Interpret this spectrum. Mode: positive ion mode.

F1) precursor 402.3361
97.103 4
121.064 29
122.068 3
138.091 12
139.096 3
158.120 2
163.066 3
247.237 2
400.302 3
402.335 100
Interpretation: Likely formula C26H43NO2 ([M+H]+, ion C26H44NO2+). Likely class: Phenols. Retention 448 s.
Annotated peaks: 121.064: C8H9O+ | 138.091: C8H12NO+ | 402.335: precursor

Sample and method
Source given for the study: environmental samples
MS platform: maXis
Study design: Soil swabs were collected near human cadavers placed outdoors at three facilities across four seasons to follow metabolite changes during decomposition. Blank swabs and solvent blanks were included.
Material: soil swab near human cadaver
Setting: semi-arid steppe facility
Treatment: cadaver decomposition
Method: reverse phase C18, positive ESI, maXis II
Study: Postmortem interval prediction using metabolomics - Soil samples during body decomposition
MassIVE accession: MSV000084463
